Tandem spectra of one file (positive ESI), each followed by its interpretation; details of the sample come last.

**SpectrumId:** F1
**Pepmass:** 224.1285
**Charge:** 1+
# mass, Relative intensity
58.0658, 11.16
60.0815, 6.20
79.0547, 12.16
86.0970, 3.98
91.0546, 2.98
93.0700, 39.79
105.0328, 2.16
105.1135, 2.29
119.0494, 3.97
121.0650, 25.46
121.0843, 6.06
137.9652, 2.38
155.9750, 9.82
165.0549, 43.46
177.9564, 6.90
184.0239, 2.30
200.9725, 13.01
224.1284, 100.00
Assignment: The ion is C12H18NO3+. Elutes at 3.3 min. Energy setting: 30.
Peaks: 224.1284 C12H18NO3+ precursor | 165.0549 C9H9O3+ (C3H9N lost) | 121.0650 C8H9O+ | 119.0494 C8H7O+ | 105.0328 C7H5O+ | 93.0700 C7H9+ | 91.0546 C7H7+ | 86.0970 C5H12N+ | 79.0547 C6H7+ | 60.0815 C3H10N+ | 58.0658 C3H8N+

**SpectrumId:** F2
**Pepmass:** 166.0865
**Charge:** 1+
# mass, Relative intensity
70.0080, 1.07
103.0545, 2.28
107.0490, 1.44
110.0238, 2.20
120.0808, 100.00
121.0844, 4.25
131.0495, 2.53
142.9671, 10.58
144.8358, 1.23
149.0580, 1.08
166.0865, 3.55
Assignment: The ion is C9H12NO2+. Class: Carboxylic acids and derivatives. Possibly formed in the source. Elutes at 3.3 min. Energy setting: 30.
Peaks: 166.0865 C9H12NO2+ precursor | 120.0808 C8H10N+ (CH2O2 lost)

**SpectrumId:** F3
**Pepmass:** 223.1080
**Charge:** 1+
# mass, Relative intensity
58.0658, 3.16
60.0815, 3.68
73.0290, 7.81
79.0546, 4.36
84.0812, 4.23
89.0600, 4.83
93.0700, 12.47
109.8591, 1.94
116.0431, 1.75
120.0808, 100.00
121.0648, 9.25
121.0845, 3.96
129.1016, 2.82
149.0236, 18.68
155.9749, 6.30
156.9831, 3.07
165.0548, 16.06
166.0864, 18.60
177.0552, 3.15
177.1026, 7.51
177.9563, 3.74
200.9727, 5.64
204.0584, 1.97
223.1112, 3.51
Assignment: Formula C11H14N2O3, ion [M+H]+. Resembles Glycyl-L-phenylalanine (NCC(=O)NC(Cc1ccccc1)C(=O)O) but not peak for peak; possibly an isomer. (Carboxylic acids and derivatives). Elutes at 3.3 min. Energy setting: 30.
Peaks: 177.1026 C10H13N2O+ (CH2O2 lost) | 166.0864 C9H12NO2+ (C2H3NO lost) | 165.0548 C9H9O3+ (C2H6N2 lost) | 121.0648 C8H9O+ | 120.0808 C8H10N+ | 93.0700 C7H9+ | 84.0812 C5H10N+ | 79.0546 C6H7+ | 60.0815 C3H10N+ | 58.0658 C3H8N+

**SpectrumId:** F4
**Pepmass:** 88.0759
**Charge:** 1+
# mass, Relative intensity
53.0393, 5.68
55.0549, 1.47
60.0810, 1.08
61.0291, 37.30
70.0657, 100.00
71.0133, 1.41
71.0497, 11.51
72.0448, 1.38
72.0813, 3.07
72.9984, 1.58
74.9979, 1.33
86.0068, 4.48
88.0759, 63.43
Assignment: Likely formula C4H9NO ([M+H]+, ion C4H10NO+). Elutes at 3.3 min. Energy setting: 30.
Chance of each structure for C4H9NO [M+H]+: 3-iminobutan-2-ol, CC(=N)C(C)O, p=0.13 | 4-iminobutan-2-ol, CC(O)CC=N, p=0.08 | 4-iminobutan-1-ol, N=CCCCO, p=0.05 | something else, p=0.74
Peaks: 88.0759 C4H10NO+ precursor | 71.0497 C4H7O+ (NH3 lost) | 70.0657 C4H8N+ (H2O lost) | 53.0393 C4H5+ (H2O + NH3 lost)

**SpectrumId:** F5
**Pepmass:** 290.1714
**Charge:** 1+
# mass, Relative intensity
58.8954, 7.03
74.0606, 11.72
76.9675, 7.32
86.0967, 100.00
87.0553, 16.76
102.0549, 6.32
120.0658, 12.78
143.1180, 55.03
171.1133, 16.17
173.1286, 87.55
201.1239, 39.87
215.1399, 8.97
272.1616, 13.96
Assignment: Likely formula C12H23N3O5 ([M+H]+, ion C12H24N3O5+). Class: Carboxylic acids and derivatives. Elutes at 3.3 min. Energy setting: 30.
Chance of each structure for C12H23N3O5 [M+H]+: Leu-Ser-Ala, CC(C)CC(N)C(=O)NC(CO)C(=O)NC(C)C(=O)O, p=0.08 | Ser-Leu-Ala, CC(C)CC(NC(=O)C(N)CO)C(=O)NC(C)C(=O)O, p=0.07 | Gly-Leu-Thr, CC(C)CC(NC(=O)CN)C(=O)NC(C(=O)O)C(C)O, p=0.06 | something else, p=0.79
Peaks: 272.1616 C12H22N3O4+ (H2O lost) | 215.1399 C10H19N2O3+ (C2H5NO2 lost) | 201.1239 C9H17N2O3+ (C3H7NO2 lost) | 173.1286 C8H17N2O2+ | 171.1133 C8H15N2O2+ | 143.1180 C7H15N2O+ | 120.0658 C4H10NO3+ | 102.0549 C4H8NO2+ | 87.0553 C3H7N2O+ | 86.0967 C5H12N+ | 74.0606 C3H8NO+

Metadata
Mass spectrometer: Thermo Scientific Q Exactive Plus
